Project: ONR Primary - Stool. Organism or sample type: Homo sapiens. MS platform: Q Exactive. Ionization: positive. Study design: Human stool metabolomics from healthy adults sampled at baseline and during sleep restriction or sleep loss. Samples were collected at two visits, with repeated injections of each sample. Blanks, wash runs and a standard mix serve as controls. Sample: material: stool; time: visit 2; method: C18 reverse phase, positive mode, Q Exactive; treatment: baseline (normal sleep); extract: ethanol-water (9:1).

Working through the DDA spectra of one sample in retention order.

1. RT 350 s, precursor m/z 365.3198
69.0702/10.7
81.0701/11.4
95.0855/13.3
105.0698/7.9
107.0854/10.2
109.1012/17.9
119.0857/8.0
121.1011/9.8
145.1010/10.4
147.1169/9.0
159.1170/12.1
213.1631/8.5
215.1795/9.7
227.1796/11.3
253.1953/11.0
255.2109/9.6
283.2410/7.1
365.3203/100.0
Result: Composition C27H41+; not identified further. Estimated probability 0.99.
Fragment ions: 69.0702 C5H9+; 81.0701 C6H9+; 95.0855 C7H11+; 105.0698 C8H9+; 107.0854 C8H11+; 109.1012 C8H13+; 119.0857 C9H11+; 121.1011 C9H13+; 145.1010 C11H13+; 147.1169 C11H15+; 159.1170 C12H15+; 213.1631 C16H21+ (C11H20 lost); 215.1795 C16H23+ (C11H18 lost); 227.1796 C17H23+ (C10H18 lost); 253.1953 C19H25+ (C8H16 lost); 255.2109 C19H27+ (C8H14 lost); 283.2410 C21H31+ (C6H10 lost); 365.3203 C27H41+ (precursor)
Chance of each structure for C27H44O2 [M+H-2H2O]+: 9% CC(C)=CCCC(C)C1CCC2C3C(O)C=C4CC(O)CCC4(C)C3CCC12C; 4% cholesta-5,7-dien-3beta,25-diol, CC(CCCC(C)(C)O)C1CCC2C3=CC=C4CC(O)CCC4(C)C3CCC21C; 87% not listed

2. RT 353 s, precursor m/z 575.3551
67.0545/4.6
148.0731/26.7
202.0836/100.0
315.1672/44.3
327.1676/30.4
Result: No confident match or formula.

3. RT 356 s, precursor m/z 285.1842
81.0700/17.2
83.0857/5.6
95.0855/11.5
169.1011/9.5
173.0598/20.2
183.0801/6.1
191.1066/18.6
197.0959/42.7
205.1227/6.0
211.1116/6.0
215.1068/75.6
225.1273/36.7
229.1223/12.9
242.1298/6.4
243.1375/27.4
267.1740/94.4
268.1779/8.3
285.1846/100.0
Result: Composition C19H25O2+; not identified further. Estimated probability 1.00.
Fragment ions: 81.0700 C6H9+; 83.0857 C6H11+; 95.0855 C7H11+ (C12H14O2 lost); 169.1011 C13H13+ (C6H12O2 lost); 173.0598 C11H9O2+ (C8H16 lost); 183.0801 C13H11O+ (C6H14O lost); 191.1066 C12H15O2+ (C7H10 lost); 197.0959 C14H13O+ (C5H12O lost); 205.1227 C13H17O2+ (C6H8 lost); 211.1116 C15H15O+ (C4H10O lost); 215.1068 C14H15O2+ (C5H10 lost); 225.1273 C16H17O+ (C3H8O lost); 229.1223 C15H17O2+ (C4H8 lost); 243.1375 C16H19O2+ (C3H6 lost); 267.1740 C19H23O+ (H2O lost); 285.1846 C19H25O2+ (precursor)

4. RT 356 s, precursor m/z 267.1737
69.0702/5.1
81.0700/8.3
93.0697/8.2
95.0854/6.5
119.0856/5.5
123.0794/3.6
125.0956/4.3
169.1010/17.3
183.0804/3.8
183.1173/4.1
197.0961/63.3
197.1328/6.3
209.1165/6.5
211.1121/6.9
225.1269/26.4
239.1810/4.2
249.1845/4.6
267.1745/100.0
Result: Composition C19H23O+; not identified further. Estimated probability 1.00.
Fragment ions: 69.0702 C5H9+ (C14H14O lost); 81.0700 C6H9+ (C13H14O lost); 93.0697 C7H9+ (C12H14O lost); 95.0854 C7H11+ (C12H12O lost); 119.0856 C9H11+ (C10H12O lost); 123.0794 C8H11O+ (C11H12 lost); 125.0956 C8H13O+ (C11H10 lost); 169.1010 C13H13+ (C6H10O lost); 183.0804 C13H11O+ (C6H12 lost); 183.1173 C14H15+ (C5H8O lost); 197.0961 C14H13O+ (C5H10 lost); 197.1328 C15H17+ (C4H6O lost); 211.1121 C15H15O+ (C4H8 lost); 225.1269 C16H17O+ (C3H6 lost); 267.1745 C19H23O+ (precursor)

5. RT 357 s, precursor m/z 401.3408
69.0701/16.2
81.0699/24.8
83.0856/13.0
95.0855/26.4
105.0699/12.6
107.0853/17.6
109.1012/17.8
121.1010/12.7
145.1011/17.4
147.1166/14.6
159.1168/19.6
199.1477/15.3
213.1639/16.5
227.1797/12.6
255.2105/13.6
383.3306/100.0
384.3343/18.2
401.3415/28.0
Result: Composition C27H45O2+; not identified further. Estimated probability 1.00.
Fragment ions: 69.0701 C5H9+; 81.0699 C6H9+; 83.0856 C6H11+; 95.0855 C7H11+; 105.0699 C8H9+; 107.0853 C8H11+; 109.1012 C8H13+; 121.1010 C9H13+; 145.1011 C11H13+; 147.1166 C11H15+; 159.1168 C12H15+; 199.1477 C15H19+; 213.1639 C16H21+ (C11H24O2 lost); 227.1797 C17H23+ (C10H22O2 lost); 255.2105 C19H27+ (C8H18O2 lost); 383.3306 C27H43O+ (H2O lost); 401.3415 C27H45O2+ (precursor)

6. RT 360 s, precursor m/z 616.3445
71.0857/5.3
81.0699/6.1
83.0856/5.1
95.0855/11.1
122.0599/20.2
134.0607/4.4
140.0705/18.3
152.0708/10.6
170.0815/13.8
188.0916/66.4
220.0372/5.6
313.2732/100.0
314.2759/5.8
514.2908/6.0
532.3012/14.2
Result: Likely formula C27H54NO12P ([M+H]+, ion C27H55NO12P+). Class: Glycerophospholipids. Estimated probability 0.94.
Fragment ions: 71.0857 C5H11+; 81.0699 C6H9+; 83.0856 C6H11+; 95.0855 C7H11+; 122.0599 C7H8NO+; 134.0607 C8H8NO+; 140.0705 C7H10NO2+; 152.0708 C8H10NO2+; 170.0815 C8H12NO3+; 188.0916 C8H14NO4+; 220.0372 C7H11NO5P+; 313.2732 C19H37O3+; 514.2908 C26H45NO7P+ (CH10O5 lost)
Chance of each structure for C27H54NO12P [M+H]+: 24% CCCCCCCCCCCCCCCC(=O)OCC(O)COP(=O)(O)OCCNCC1(O)OCC(O)C(O)C1O; 9% CCCCCCCCCCCCCCCC(=O)OC(CO)COP(=O)(O)OCCNCC1(O)OCC(O)C(O)C1O; 67% not listed

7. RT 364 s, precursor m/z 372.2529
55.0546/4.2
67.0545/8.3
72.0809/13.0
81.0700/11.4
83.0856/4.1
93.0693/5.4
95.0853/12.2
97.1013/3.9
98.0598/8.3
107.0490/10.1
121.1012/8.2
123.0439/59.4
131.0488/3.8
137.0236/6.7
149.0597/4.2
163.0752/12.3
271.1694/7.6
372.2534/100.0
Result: Likely formula C23H33NO3 ([M+H]+, ion C23H34NO3+). Estimated probability 0.94.
Fragment ions: 55.0546 C4H7+; 67.0545 C5H7+; 72.0809 C4H10N+; 81.0700 C6H9+; 83.0856 C6H11+; 93.0693 C7H9+; 95.0853 C7H11+; 97.1013 C7H13+; 98.0598 C5H8NO+; 107.0490 C7H7O+; 121.1012 C9H13+; 123.0439 C7H7O2+; 131.0488 C9H7O+; 137.0236 C7H5O3+; 149.0597 C9H9O2+; 163.0752 C10H11O2+; 271.1694 C18H23O2+ (C5H11NO lost); 372.2534 C23H34NO3+ (precursor)
Chance of each structure for C23H33NO3 [M+H]+: 18% CC(C)CNC(=O)C=CC=CCCCCCCC=Cc1ccc(O)c(O)c1 (in silico); 3% CC(C)CNC(=O)C=CCCCCCCCC=Cc1ccc2c(c1)OCO2; 79% not listed

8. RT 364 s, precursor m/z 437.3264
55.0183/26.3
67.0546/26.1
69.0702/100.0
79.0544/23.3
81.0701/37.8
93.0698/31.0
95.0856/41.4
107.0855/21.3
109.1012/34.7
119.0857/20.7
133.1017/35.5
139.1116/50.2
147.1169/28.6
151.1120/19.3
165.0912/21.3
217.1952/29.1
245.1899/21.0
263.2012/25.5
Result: Formula only (level 4): C26H44O5, [M+H]+.
Fragment ions: 55.0183 C3H3O+; 67.0546 C5H7+; 69.0702 C5H9+; 79.0544 C6H7+; 81.0701 C6H9+; 93.0698 C7H9+; 95.0856 C7H11+; 107.0855 C8H11+; 109.1012 C8H13+; 119.0857 C9H11+; 133.1017 C10H13+; 139.1116 C9H15O+; 147.1169 C11H15+; 151.1120 C10H15O+; 165.0912 C10H13O2+; 217.1952 C16H25+; 245.1899 C17H25O+ (C9H20O4 lost); 263.2012 C17H27O2+ (C9H18O3 lost)

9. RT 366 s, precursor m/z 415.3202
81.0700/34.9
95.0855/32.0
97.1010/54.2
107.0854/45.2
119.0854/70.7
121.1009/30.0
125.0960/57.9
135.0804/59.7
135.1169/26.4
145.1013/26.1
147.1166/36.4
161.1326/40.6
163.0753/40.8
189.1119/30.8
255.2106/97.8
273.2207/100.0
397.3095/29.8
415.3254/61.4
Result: Unknown.

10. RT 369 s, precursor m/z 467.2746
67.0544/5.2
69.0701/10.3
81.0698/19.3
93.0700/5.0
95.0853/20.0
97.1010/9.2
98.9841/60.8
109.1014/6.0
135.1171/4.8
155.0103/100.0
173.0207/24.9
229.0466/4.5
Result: Likely formula C22H43O8P ([M+H]+, ion C22H44O8P+). Class: Glycerophospholipids. Estimated probability 0.93.
Fragment ions: 67.0544 C5H7+; 69.0701 C5H9+; 81.0698 C6H9+; 93.0700 C7H9+; 95.0853 C7H11+; 97.1010 C7H13+; 98.9841 H4O4P+; 109.1014 C8H13+; 135.1171 C10H15+; 155.0103 C3H8O5P+; 173.0207 C3H10O6P+; 229.0466 C6H14O7P+

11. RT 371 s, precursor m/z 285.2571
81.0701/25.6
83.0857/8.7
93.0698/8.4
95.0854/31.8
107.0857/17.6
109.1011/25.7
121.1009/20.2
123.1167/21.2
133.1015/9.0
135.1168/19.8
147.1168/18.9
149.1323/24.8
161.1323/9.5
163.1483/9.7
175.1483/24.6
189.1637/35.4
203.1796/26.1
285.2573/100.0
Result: Composition C21H33+; not identified further. Estimated probability 1.00.
Fragment ions: 81.0701 C6H9+; 83.0857 C6H11+; 93.0698 C7H9+ (C14H24 lost); 95.0854 C7H11+ (C14H22 lost); 107.0857 C8H11+ (C13H22 lost); 109.1011 C8H13+ (C13H20 lost); 121.1009 C9H13+ (C12H20 lost); 123.1167 C9H15+ (C12H18 lost); 133.1015 C10H13+ (C11H20 lost); 135.1168 C10H15+ (C11H18 lost); 147.1168 C11H15+ (C10H18 lost); 149.1323 C11H17+ (C10H16 lost); 161.1323 C12H17+ (C9H16 lost); 163.1483 C12H19+ (C9H14 lost); 175.1483 C13H19+ (C8H14 lost); 189.1637 C14H21+ (C7H12 lost); 203.1796 C15H23+ (C6H10 lost); 285.2573 C21H33+ (precursor)
Chance of each structure: 46% pregnanediol, CC(O)C1CCC2C3CCC4CC(O)CCC4(C)C3CCC12C as [M+H-2H2O]+; 4% 5alpha-pregnene-3beta-ol, C=CC1CCC2C3CCC4CC(O)CCC4(C)C3CCC12C as [M+H-H2O]+; 50% not listed

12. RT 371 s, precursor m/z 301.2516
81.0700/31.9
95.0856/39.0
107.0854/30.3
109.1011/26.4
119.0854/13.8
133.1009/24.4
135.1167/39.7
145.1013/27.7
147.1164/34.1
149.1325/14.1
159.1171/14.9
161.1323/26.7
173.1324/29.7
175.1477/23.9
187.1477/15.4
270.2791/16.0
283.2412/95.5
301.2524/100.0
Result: Composition C21H33O+; not identified further. Class: Steroids and steroid derivatives. Estimated probability 1.00.
Fragment ions: 81.0700 C6H9+; 95.0856 C7H11+; 107.0854 C8H11+ (C13H22O lost); 109.1011 C8H13+ (C13H20O lost); 119.0854 C9H11+ (C12H22O lost); 133.1009 C10H13+ (C11H20O lost); 135.1167 C10H15+ (C11H18O lost); 145.1013 C11H13+ (C10H20O lost); 147.1164 C11H15+ (C10H18O lost); 149.1325 C11H17+ (C10H16O lost); 159.1171 C12H15+ (C9H18O lost); 161.1323 C12H17+ (C9H16O lost); 173.1324 C13H17+ (C8H16O lost); 175.1477 C13H19+ (C8H14O lost); 187.1477 C14H19+ (C7H14O lost); 283.2412 C21H31+ (H2O lost); 301.2524 C21H33O+ (precursor)

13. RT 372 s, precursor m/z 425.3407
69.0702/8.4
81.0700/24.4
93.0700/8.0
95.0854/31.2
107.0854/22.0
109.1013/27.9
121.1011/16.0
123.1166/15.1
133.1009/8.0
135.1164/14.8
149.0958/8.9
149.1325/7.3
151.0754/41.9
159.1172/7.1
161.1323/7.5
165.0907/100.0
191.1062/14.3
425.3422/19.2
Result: Likely formula C29H44O2 ([M+H]+, ion C29H45O2+). Estimated probability 0.84.
Fragment ions: 69.0702 C5H9+; 81.0700 C6H9+; 93.0700 C7H9+; 95.0854 C7H11+; 107.0854 C8H11+; 109.1013 C8H13+; 121.1011 C9H13+; 123.1166 C9H15+; 133.1009 C10H13+; 135.1164 C10H15+; 149.0958 C10H13O+; 149.1325 C11H17+; 151.0754 C9H11O2+; 159.1172 C12H15+; 161.1323 C12H17+; 165.0907 C10H13O2+; 191.1062 C12H15O2+; 425.3422 C29H45O2+ (precursor)
Chance of each structure: 50% alpha-Tocotrienol, CC(C)=CCCC(C)=CCCC(C)=CCCC1(C)CCc2c(C)c(O)c(C)c(C)c2O1 as [M+H]+; 7% C=C(CCC=C(C)CCC=C(C)CCC=C(C)C)CCc1c(C)c(O)c(C)c(C)c1O as [M+H]+; 5% CC(C)=CCCC(C)=CCCC(C)=CCCC(C)(O)CCc1c(C)c(O)c(C)c(C)c1O as [M+H-H2O]+; 4% C=CC(=C(C)CCC=C(C)CCCC(C)C)C1(C)CCc2c(C)c(O)c(C)c(C)c2O1 as [M+H]+; 4% CC(C)=CCCC(C)=CCCC(C)=CCCC(C)(O)CCc1c(C)c(C)c(O)c(O)c1C as [M+H-H2O]+; 30% not listed

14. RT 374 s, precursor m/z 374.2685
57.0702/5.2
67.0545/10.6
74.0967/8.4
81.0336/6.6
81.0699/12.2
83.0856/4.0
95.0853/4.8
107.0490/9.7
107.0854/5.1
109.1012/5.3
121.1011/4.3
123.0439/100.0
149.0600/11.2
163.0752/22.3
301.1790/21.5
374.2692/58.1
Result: Composition C23H36NO3+; not identified further. Estimated probability 1.00.
Fragment ions: 57.0702 C4H9+; 67.0545 C5H7+; 74.0967 C4H12N+; 81.0336 C5H5O+; 81.0699 C6H9+; 83.0856 C6H11+; 95.0853 C7H11+; 107.0490 C7H7O+; 107.0854 C8H11+; 109.1012 C8H13+; 121.1011 C9H13+; 123.0439 C7H7O2+; 149.0600 C9H9O2+; 163.0752 C10H11O2+; 301.1790 C19H25O3+ (C4H11N lost); 374.2692 C23H36NO3+ (precursor)

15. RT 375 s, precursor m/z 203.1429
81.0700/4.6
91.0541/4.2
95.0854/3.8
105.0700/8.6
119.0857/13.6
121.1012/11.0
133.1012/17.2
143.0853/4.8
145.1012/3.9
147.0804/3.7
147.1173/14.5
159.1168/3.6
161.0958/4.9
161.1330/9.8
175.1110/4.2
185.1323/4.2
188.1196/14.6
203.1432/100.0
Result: Composition C14H19O+; not identified further. Possibly formed in the source. Estimated probability 1.00.
Fragment ions: 81.0700 C6H9+ (C8H10O lost); 91.0541 C7H7+ (C7H12O lost); 95.0854 C7H11+ (C7H8O lost); 105.0700 C8H9+ (C6H10O lost); 119.0857 C9H11+ (C5H8O lost); 121.1012 C9H13+ (C5H6O lost); 133.1012 C10H13+ (C4H6O lost); 143.0853 C11H11+ (C3H8O lost); 145.1012 C11H13+ (C3H6O lost); 147.0804 C10H11O+ (C4H8 lost); 147.1173 C11H15+ (C3H4O lost); 159.1168 C12H15+ (C2H4O lost); 161.0958 C11H13O+ (C3H6 lost); 161.1330 C12H17+ (C2H2O lost); 175.1110 C12H15O+ (C2H4 lost); 185.1323 C14H17+ (H2O lost); 188.1196 C13H16O+•; 203.1432 C14H19O+ (precursor)

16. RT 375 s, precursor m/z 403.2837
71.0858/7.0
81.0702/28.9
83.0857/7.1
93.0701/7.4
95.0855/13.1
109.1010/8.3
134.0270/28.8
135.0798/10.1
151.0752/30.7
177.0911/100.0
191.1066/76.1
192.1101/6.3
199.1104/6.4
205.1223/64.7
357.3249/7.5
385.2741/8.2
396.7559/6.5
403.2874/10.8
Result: Composition C25H39O4+; not identified further. Class: Prenol lipids. Estimated probability 0.99.
Fragment ions: 71.0858 C5H11+; 81.0702 C6H9+; 83.0857 C6H11+; 93.0701 C7H9+; 95.0855 C7H11+; 109.1010 C8H13+; 135.0798 C9H11O+; 151.0752 C9H11O2+; 177.0911 C11H13O2+; 191.1066 C12H15O2+; 205.1223 C13H17O2+ (C12H22O2 lost); 385.2741 C25H37O3+ (H2O lost); 403.2874 C25H39O4+ (precursor)

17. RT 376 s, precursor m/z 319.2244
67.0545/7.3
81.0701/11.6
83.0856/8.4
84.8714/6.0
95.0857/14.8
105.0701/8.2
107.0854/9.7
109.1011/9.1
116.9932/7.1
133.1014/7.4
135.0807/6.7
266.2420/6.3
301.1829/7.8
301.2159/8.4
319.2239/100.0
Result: Composition C18H32NaO3+; not identified further. Another ion of the same compound would help confirm this. Estimated probability 0.90.
Fragment ions: 67.0545 C5H7+; 81.0701 C6H9+; 83.0856 C6H11+; 95.0857 C7H11+; 105.0701 C8H9+; 107.0854 C8H11+; 109.1011 C8H13+; 133.1014 C10H13+ (C8H19NaO3 lost); 135.0807 C9H11O+ (C9H21NaO2 lost); 319.2239 C18H32NaO3+ (precursor)

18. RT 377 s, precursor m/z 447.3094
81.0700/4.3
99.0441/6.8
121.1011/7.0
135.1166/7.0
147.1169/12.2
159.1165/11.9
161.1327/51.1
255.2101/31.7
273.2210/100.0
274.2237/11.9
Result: Composition C27H43O5+; not identified further. Estimated probability 1.00.
Fragment ions: 81.0700 C6H9+; 99.0441 C5H7O2+; 121.1011 C9H13+; 135.1166 C10H15+; 147.1169 C11H15+; 159.1165 C12H15+; 161.1327 C12H17+; 255.2101 C19H27+ (C8H16O5 lost); 273.2210 C19H29O+ (C8H14O4 lost)

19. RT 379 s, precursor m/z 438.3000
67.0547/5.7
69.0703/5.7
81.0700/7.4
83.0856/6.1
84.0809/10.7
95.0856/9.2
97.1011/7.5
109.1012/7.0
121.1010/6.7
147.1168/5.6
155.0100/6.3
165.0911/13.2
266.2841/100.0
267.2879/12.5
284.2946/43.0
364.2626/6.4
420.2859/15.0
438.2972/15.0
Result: Formula C28H39NO3 ([M+H]+), rings plus double bonds: 10. No structure assigned.
Fragment ions: 67.0547 C5H7+; 69.0703 C5H9+; 81.0700 C6H9+; 83.0856 C6H11+; 84.0809 C5H10N+; 95.0856 C7H11+; 97.1011 C7H13+; 109.1012 C8H13+; 121.1010 C9H13+; 147.1168 C11H15+; 165.0911 C10H13O2+; 364.2626 C25H34NO+ (C3H6O2 lost); 438.2972 C28H40NO3+ (precursor)

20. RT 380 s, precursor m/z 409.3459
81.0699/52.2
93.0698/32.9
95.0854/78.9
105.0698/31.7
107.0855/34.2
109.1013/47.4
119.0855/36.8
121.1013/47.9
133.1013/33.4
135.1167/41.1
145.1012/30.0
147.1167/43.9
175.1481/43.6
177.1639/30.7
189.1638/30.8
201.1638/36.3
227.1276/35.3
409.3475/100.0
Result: Composition C29H45O+; not identified further. Estimated probability 1.00.
Fragment ions: 81.0699 C6H9+; 93.0698 C7H9+; 95.0854 C7H11+; 105.0698 C8H9+; 107.0855 C8H11+; 109.1013 C8H13+; 119.0855 C9H11+; 121.1013 C9H13+; 133.1013 C10H13+; 135.1167 C10H15+; 145.1012 C11H13+; 147.1167 C11H15+; 175.1481 C13H19+; 177.1639 C13H21+; 189.1638 C14H21+; 201.1638 C15H21+; 409.3475 C29H45O+ (precursor)

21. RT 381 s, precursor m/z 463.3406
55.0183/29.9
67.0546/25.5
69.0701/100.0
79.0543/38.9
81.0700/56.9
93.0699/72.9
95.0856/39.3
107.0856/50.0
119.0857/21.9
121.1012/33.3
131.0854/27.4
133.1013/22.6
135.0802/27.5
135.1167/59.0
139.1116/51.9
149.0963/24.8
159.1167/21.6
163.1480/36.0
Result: Composition C28H47O5+; not identified further. Estimated probability 0.95.
Fragment ions: 55.0183 C3H3O+; 67.0546 C5H7+; 69.0701 C5H9+; 79.0543 C6H7+; 81.0700 C6H9+; 93.0699 C7H9+; 95.0856 C7H11+; 107.0856 C8H11+; 119.0857 C9H11+; 121.1012 C9H13+; 131.0854 C10H11+; 133.1013 C10H13+; 135.0802 C9H11O+; 135.1167 C10H15+; 139.1116 C9H15O+; 149.0963 C10H13O+; 159.1167 C12H15+; 163.1480 C12H19+

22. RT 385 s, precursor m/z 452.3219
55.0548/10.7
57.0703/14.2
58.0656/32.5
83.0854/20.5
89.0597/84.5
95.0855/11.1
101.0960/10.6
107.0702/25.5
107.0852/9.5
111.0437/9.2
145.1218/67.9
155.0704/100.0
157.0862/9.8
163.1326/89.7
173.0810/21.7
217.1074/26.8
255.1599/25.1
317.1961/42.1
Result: Composition C22H46NO8+; not identified further. Estimated probability 1.00.
Fragment ions: 55.0548 C4H7+; 57.0703 C4H9+; 83.0854 C6H11+; 89.0597 C4H9O2+; 95.0855 C7H11+; 101.0960 C6H13O+; 107.0702 C4H11O3+; 107.0852 C8H11+; 111.0437 C6H7O2+; 145.1218 C8H17O2+; 155.0704 C8H11O3+; 157.0862 C8H13O3+; 163.1326 C8H19O3+; 173.0810 C8H13O4+; 217.1074 C10H17O5+

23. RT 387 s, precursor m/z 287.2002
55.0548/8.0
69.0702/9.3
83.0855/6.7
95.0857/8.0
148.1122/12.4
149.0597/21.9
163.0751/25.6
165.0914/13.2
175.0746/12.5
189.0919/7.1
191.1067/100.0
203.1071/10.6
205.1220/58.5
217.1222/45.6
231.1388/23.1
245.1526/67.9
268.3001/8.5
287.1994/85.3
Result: Composition C19H27O2+; not identified further. Class: Prenol lipids. Estimated probability 0.99.
Fragment ions: 55.0548 C4H7+; 69.0702 C5H9+; 83.0855 C6H11+; 95.0857 C7H11+ (C12H16O2 lost); 149.0597 C9H9O2+ (C10H18 lost); 163.0751 C10H11O2+ (C9H16 lost); 165.0914 C10H13O2+ (C9H14 lost); 175.0746 C11H11O2+ (C8H16 lost); 191.1067 C12H15O2+ (C7H12 lost); 203.1071 C13H15O2+ (C6H12 lost); 205.1220 C13H17O2+ (C6H10 lost); 217.1222 C14H17O2+ (C5H10 lost); 231.1388 C15H19O2+ (C4H8 lost); 245.1526 C16H21O2+ (C3H6 lost); 287.1994 C19H27O2+ (precursor)

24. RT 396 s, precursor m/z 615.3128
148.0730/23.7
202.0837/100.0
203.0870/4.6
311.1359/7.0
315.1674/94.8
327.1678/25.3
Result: Likely formula C33H44N4O6 ([M+Na]+, ion C33H44N4NaO6+). Class: Tetrapyrroles and derivatives. Estimated probability 0.97.
Fragment ions: 148.0730 C7H11NNaO+; 202.0837 C10H13NNaO2+; 327.1678 C17H24N2NaO3+
Chance of each structure for C33H44N4O6 [M+Na]+: 14% C=CC1=C(C)C(Cc2[nH]c(CC3=C(CCC(=O)O)C(C)C(=CC4NC(=O)C(C)C4CC)N3)c(CCC(=O)O)c2C)NC1=O; 86% not listed

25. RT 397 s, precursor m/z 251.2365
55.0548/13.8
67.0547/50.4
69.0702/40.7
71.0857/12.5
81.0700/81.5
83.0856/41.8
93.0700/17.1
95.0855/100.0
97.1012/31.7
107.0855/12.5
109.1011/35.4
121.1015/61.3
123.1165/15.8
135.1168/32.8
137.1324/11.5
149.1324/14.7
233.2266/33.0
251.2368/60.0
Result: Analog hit: FA 18:1 | [M+H-H2O]+ | delta -14.0157 | -CH2. That gives C17H31O+. The formula is firmer than the structure.
Fragment ions: 55.0548 C4H7+ (C13H24O lost); 67.0547 C5H7+ (C12H24O lost); 69.0702 C5H9+ (C12H22O lost); 71.0857 C5H11+ (C12H20O lost); 81.0700 C6H9+ (C11H22O lost); 83.0856 C6H11+ (C11H20O lost); 93.0700 C7H9+ (C10H22O lost); 95.0855 C7H11+ (C10H20O lost); 97.1012 C7H13+ (C10H18O lost); 107.0855 C8H11+ (C9H20O lost); 109.1011 C8H13+ (C9H18O lost); 121.1015 C9H13+ (C8H18O lost); 123.1165 C9H15+ (C8H16O lost); 135.1168 C10H15+ (C7H16O lost); 137.1324 C10H17+ (C7H14O lost); 149.1324 C11H17+ (C6H14O lost); 233.2266 C17H29+ (H2O lost); 251.2368 C17H31O+ (precursor)

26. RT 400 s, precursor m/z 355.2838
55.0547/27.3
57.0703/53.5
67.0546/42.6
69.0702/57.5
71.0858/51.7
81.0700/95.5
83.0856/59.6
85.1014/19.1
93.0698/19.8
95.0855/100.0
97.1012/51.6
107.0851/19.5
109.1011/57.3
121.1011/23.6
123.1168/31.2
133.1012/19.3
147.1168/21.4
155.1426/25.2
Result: Tentative: MG 18:2 (C21H38O4, [M+H]+). The chain is known only by its carbons and double bonds.
Fragment ions: 81.0700 C6H9+; 83.0856 C6H11+; 85.1014 C6H13+; 93.0698 C7H9+; 95.0855 C7H11+; 97.1012 C7H13+; 107.0851 C8H11+; 109.1011 C8H13+; 121.1011 C9H13+; 123.1168 C9H15+; 133.1012 C10H13+; 147.1168 C11H15+

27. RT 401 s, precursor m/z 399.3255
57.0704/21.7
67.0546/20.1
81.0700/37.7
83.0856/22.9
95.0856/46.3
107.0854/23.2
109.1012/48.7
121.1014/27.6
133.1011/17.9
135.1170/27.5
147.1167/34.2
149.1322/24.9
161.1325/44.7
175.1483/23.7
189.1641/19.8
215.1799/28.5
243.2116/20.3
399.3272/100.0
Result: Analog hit: 24(S)-hydroxycholesterol | CC(C)C(O)CCC(C)C1CCC2C3CC=C4CC(O)CCC4(C)C3CCC12C | [M+H-H2O]+ | delta +13.9793 | +O -H2. Ion formula C27H43O2+. Likely change: CH2 oxidized to a carbonyl. The formula is firmer than the structure.
Fragment ions: 57.0704 C4H9+; 67.0546 C5H7+; 81.0700 C6H9+; 83.0856 C6H11+; 95.0856 C7H11+; 107.0854 C8H11+; 109.1012 C8H13+; 121.1014 C9H13+; 133.1011 C10H13+; 135.1170 C10H15+; 147.1167 C11H15+; 149.1322 C11H17+; 161.1325 C12H17+; 175.1483 C13H19+; 189.1641 C14H21+; 215.1799 C16H23+ (C11H20O2 lost); 399.3272 C27H43O2+ (precursor)

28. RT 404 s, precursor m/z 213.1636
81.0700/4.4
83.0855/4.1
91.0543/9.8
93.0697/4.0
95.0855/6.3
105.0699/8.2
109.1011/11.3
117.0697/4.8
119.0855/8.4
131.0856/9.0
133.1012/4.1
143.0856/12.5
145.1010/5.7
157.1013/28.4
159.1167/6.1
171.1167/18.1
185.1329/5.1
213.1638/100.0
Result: Composition C16H21+; not identified further. Possibly formed in the source. Estimated probability 1.00.
Fragment ions: 81.0700 C6H9+ (C10H12 lost); 83.0855 C6H11+ (C10H10 lost); 91.0543 C7H7+ (C9H14 lost); 93.0697 C7H9+ (C9H12 lost); 95.0855 C7H11+ (C9H10 lost); 105.0699 C8H9+ (C8H12 lost); 109.1011 C8H13+ (C8H8 lost); 117.0697 C9H9+ (C7H12 lost); 119.0855 C9H11+ (C7H10 lost); 131.0856 C10H11+ (C6H10 lost); 133.1012 C10H13+ (C6H8 lost); 143.0856 C11H11+ (C5H10 lost); 145.1010 C11H13+ (C5H8 lost); 157.1013 C12H13+ (C4H8 lost); 159.1167 C12H15+ (C4H6 lost); 171.1167 C13H15+ (C3H6 lost); 185.1329 C14H17+ (C2H4 lost); 213.1638 C16H21+ (precursor)

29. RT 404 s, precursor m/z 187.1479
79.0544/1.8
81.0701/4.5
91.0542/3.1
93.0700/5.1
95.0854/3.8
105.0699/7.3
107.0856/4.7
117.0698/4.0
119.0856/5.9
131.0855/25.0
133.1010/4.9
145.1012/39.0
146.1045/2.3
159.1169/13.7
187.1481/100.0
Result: Composition C14H19+; not identified further. Estimated probability 1.00.
Fragment ions: 79.0544 C6H7+ (C8H12 lost); 81.0701 C6H9+ (C8H10 lost); 91.0542 C7H7+ (C7H12 lost); 93.0700 C7H9+ (C7H10 lost); 95.0854 C7H11+ (C7H8 lost); 105.0699 C8H9+ (C6H10 lost); 107.0856 C8H11+ (C6H8 lost); 117.0698 C9H9+ (C5H10 lost); 119.0856 C9H11+ (C5H8 lost); 131.0855 C10H11+ (C4H8 lost); 133.1010 C10H13+ (C4H6 lost); 145.1012 C11H13+ (C3H6 lost); 159.1169 C12H15+ (C2H4 lost); 187.1481 C14H19+ (precursor)
